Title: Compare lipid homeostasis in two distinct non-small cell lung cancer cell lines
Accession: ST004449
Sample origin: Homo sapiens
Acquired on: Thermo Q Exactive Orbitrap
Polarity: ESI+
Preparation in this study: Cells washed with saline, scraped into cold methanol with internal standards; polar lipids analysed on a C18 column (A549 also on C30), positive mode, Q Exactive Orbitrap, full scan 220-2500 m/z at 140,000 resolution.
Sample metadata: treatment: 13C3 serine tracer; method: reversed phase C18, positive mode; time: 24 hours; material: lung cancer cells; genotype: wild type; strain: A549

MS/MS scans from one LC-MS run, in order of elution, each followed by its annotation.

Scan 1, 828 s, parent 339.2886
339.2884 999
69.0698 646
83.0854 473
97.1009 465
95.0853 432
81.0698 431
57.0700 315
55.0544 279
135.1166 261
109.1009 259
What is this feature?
Ion formula C21H39O3+; adduct and structure open. Likely class: Glycerolipids.
Assigned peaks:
  55.0544 C4H7+
  57.0700 C4H9+
  69.0698 C5H9+
  81.0698 C6H9+
  83.0854 C6H11+
  95.0853 C7H11+
  97.1009 C7H13+
  109.1009 C8H13+
  135.1166 C10H15+
  339.2884 precursor

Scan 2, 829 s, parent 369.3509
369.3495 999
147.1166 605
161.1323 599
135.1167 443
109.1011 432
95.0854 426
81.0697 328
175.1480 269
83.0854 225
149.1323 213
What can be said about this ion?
Ion formula C27H45+; adduct and structure open.
Assigned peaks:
  81.0697 C6H9+
  83.0854 C6H11+
  95.0854 C7H11+
  109.1011 C8H13+
  135.1167 C10H15+
  147.1166 C11H15+
  149.1323 C11H17+
  161.1323 C12H17+
  175.1480 C13H19+
  369.3495 precursor

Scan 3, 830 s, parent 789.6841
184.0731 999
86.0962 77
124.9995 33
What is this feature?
SM 40:0;O2, C45H93N2O6P, [M+H]+; sphingomyelin by its class-specific fragments. Sum composition; the individual chains are not resolved.
Assigned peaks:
  86.0962 C5H12N+
  184.0731 C5H15NO4P+

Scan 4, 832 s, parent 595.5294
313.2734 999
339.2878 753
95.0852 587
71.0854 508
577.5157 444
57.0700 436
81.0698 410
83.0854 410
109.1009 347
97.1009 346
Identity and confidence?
Ion formula probably C37H71O5+.
Assigned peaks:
  57.0700 C4H9+
  71.0854 C5H11+
  81.0698 C6H9+
  83.0854 C6H11+
  95.0852 C7H11+
  97.1009 C7H13+
  109.1009 C8H13+
  313.2734 C19H37O3+
  339.2878 C21H39O3+
  577.5157 C37H69O4+ loss of H2O

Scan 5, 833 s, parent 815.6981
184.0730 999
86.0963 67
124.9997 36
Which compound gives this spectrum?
Fragments are those of a sphingomyelin. Mass fits SM 42:1;O2, C47H95N2O6P, as [M+H]+.
Assigned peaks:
  86.0963 C5H12N+
  184.0730 C5H15NO4P+

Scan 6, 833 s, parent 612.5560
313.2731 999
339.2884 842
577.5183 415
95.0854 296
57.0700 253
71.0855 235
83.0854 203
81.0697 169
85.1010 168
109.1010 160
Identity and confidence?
Lipid: DG 16:0_18:1 (C37H70O5, [M+NH4]+).
Assigned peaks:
  57.0700 C4H9+
  71.0855 C5H11+
  81.0697 C6H9+
  83.0854 C6H11+
  85.1010 C6H13+
  95.0854 C7H11+
  109.1010 C8H13+
  313.2731 C19H37O3+
  339.2884 C21H39O3+
  577.5183 C37H69O4+ loss of H2O + NH3

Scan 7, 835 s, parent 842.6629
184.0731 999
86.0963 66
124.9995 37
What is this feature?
C48H93NO8P+; most likely C48H92NO8P as [M+H]+. No structure assigned.
Assigned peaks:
  86.0963 C5H12N+
  184.0731 C5H15NO4P+

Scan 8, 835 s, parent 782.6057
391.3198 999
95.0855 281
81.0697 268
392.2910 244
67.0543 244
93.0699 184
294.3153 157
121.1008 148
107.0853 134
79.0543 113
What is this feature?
Ion formula C45H85NO7P+; adduct and structure open.
Assigned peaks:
  67.0543 C5H7+
  79.0543 C6H7+
  81.0697 C6H9+
  93.0699 C7H9+
  95.0855 C7H11+
  107.0853 C8H11+
  121.1008 C9H13+
  294.3153 C20H40N+
  391.3198 C25H43O3+
  392.2910 C20H43NO4P+

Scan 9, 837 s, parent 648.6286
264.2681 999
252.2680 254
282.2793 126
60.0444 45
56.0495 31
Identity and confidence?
Cer 18:1;O2/24:1, C42H81NO3, [M+H]+; ceramide by its class-specific fragments.
Assigned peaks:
  60.0444 C2H6NO+
  252.2680 C17H34N+
  264.2681 C18H34N+
  282.2793 C18H36NO+

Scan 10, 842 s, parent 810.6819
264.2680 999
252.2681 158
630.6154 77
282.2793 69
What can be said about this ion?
HexCer 18:1;O2/24:1, C48H91NO8, [M+H]+; hexosylceramide by its class-specific fragments.
Assigned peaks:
  252.2681 C17H34N+
  264.2680 C18H34N+
  282.2793 C18H36NO+
  630.6154 C42H80NO2+

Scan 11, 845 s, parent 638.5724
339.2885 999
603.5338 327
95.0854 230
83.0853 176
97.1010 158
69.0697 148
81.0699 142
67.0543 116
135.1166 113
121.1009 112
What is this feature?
Level 3: DG 18:1_18:1 | C39H72O5 | [M+NH4]+.
Assigned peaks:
  67.0543 C5H7+
  69.0697 C5H9+
  81.0699 C6H9+
  83.0853 C6H11+
  95.0854 C7H11+
  97.1010 C7H13+
  121.1009 C9H13+
  135.1166 C10H15+
  339.2885 C21H39O3+
  603.5338 C39H71O4+ loss of H2O + NH3

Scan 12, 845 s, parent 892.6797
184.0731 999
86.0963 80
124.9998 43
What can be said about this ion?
Level 3: PC 44:5 | C52H94NO8P | [M+H]+. Sum composition; the individual chains are not resolved.
Assigned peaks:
  86.0963 C5H12N+
  124.9998 C2H6O4P+
  184.0731 C5H15NO4P+

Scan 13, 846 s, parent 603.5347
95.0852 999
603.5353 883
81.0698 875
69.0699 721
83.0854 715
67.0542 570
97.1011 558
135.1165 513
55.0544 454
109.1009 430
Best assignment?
C39H71O4+; most likely C39H72O5 as [M+H-H2O]+. No structure assigned. Likely class: Glycerolipids.
Assigned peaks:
  55.0544 C4H7+
  67.0542 C5H7+
  69.0699 C5H9+
  81.0698 C6H9+
  83.0854 C6H11+
  95.0852 C7H11+
  97.1011 C7H13+
  109.1009 C8H13+
  135.1165 C10H15+
  603.5353 precursor

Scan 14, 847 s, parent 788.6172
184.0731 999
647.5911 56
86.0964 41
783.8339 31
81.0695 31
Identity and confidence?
Ion formula C44H87NO8P+; adduct and structure open.
Assigned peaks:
  86.0964 C5H12N+
  184.0731 C5H15NO4P+

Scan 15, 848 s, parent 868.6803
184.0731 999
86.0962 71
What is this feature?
Fragments are those of a phosphatidylcholine. Mass fits PC 42:3, C50H94NO8P, as [M+H]+.
Assigned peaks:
  86.0962 C5H12N+
  184.0731 C5H15NO4P+

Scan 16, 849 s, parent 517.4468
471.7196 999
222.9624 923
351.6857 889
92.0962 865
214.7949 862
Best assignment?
No confident match or formula.

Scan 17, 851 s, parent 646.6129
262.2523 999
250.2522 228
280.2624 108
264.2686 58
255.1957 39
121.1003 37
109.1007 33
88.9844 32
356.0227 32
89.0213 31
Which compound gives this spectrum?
C42H80NO3+; most likely C42H79NO3 as [M+H]+. No structure assigned.
Assigned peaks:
  250.2522 C17H32N+
  262.2523 C18H32N+
  264.2686 C18H34N+
  280.2624 C18H34NO+

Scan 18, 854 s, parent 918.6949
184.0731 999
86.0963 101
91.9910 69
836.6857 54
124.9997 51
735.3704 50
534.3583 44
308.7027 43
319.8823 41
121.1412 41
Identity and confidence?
PC 46:6, C54H96NO8P, [M+H]+; phosphatidylcholine by its class-specific fragments. Sum composition; the individual chains are not resolved.
Assigned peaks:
  86.0963 C5H12N+
  124.9997 C2H6O4P+
  184.0731 C5H15NO4P+
  836.6857 C50H95NO6P+ loss of C4H2O2

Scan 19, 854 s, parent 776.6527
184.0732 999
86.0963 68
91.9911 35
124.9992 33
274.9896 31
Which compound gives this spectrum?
Level 3: PC O-36:0 | C44H90NO7P | [M+H]+. Only the total of carbons and double bonds is known.
Assigned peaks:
  86.0963 C5H12N+
  184.0732 C5H15NO4P+

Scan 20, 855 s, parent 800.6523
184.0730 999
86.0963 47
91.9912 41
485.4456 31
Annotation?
Lipid: PC O-38:2 (C46H90NO7P, [M+H]+). Sum composition; the individual chains are not resolved.
Assigned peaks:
  86.0963 C5H12N+
  184.0730 C5H15NO4P+
